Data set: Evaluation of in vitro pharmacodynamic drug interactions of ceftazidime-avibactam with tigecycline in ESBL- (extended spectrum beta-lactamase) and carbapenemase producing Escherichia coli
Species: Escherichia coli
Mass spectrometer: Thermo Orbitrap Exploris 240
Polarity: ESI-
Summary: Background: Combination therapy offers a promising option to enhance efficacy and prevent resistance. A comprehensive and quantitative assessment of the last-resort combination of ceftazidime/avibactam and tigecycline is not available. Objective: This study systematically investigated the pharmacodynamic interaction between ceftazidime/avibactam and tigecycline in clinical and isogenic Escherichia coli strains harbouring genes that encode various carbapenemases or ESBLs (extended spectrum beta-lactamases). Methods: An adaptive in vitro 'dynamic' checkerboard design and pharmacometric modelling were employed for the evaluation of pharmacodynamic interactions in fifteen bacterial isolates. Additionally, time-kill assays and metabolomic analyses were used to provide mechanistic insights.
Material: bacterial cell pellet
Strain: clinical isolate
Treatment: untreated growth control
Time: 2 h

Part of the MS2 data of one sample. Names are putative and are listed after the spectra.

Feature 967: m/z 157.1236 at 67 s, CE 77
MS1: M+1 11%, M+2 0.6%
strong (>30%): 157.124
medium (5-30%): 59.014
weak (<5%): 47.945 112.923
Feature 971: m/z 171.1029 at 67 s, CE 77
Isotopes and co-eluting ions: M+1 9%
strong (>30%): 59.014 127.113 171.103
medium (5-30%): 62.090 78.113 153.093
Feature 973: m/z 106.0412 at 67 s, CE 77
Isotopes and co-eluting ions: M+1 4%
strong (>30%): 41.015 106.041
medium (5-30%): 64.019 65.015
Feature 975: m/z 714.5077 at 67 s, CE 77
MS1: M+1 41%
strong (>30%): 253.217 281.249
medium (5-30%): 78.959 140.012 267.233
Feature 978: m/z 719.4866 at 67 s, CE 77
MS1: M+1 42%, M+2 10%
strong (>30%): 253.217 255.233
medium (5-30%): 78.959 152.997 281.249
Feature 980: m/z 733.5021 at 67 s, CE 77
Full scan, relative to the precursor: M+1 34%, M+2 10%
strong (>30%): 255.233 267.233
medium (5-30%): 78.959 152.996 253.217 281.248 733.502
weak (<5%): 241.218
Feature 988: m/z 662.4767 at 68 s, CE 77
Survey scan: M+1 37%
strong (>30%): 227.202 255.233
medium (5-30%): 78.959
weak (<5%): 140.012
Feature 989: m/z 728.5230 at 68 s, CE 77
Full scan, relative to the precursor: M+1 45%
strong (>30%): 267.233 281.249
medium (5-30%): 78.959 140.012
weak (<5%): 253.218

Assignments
967 (157.1236): Likely formula C9H18O2 ([M-H]-, ion C9H17O2-).
Fragment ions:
  59.014: C2H3O2- loss of C7H14
  157.124: C9H17O2- precursor
971 (171.1029): Composition C9H15O3-; not identified further. Estimated probability 0.98.
Fragment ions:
  59.014: C2H3O2-
  127.113: C8H15O- loss of CO2
  153.093: C9H13O2- loss of H2O
  171.103: C9H15O3- precursor
973 (106.0412): Likely formula C5H5N3 ([M-H]-, ion C5H4N3-).
Candidates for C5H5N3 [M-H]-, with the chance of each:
  5-ethynyl-1H-imidazol-2-amine, C#Cc1cnc(N)[nH]1, p=0.11
  CC(CC#N)=NC#N (in silico), p=0.04
  other, p=0.85
Fragment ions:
  64.019: C4H2N- loss of CH2N2
  65.015: C3HN2- loss of C2H3N
  106.041: C5H4N3- precursor
975 (714.5077): Fragments are those of a phosphatidylethanolamine. Mass fits PE 16:1_18:1, C39H74NO8P, as [M-H]-.
Fragment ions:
  78.959: O3P-
  140.012: C2H7NO4P-
  253.217: C16H29O2-
  267.233: C17H31O2-
  281.249: C18H33O2-
978 (719.4866): Head-group and chain ions give phosphatidylglycerol (or its isomer BMP): PG 16:0_16:1, C38H73O10P, [M-H]-.
Fragment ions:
  78.959: O3P-
  152.997: C3H6O5P-
  253.217: C16H29O2-
  255.233: C16H31O2-
  281.249: C18H33O2-
980 (733.5021): Head-group and chain ions give phosphatidylglycerol (or its isomer BMP): PG 16:0_17:1, C39H75O10P, [M-H]-.
Fragment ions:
  78.959: O3P-
  152.996: C3H6O5P-
  241.218: C15H29O2-
  253.217: C16H29O2-
  255.233: C16H31O2-
  267.233: C17H31O2-
  281.248: C18H33O2-
  733.502: C39H74O10P- precursor
988 (662.4767): Level 3: PE 14:0_16:0 | C35H70NO8P | [M-H]-.
Fragment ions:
  78.959: O3P-
  140.012: C2H7NO4P-
  227.202: C14H27O2-
  255.233: C16H31O2-
989 (728.5230): [M-H]- of PE 17:1_18:1, C40H76NO8P (rule-based lipid annotation).
Fragment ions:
  78.959: O3P-
  140.012: C2H7NO4P-
  253.218: C16H29O2-
  267.233: C17H31O2-
  281.249: C18H33O2-
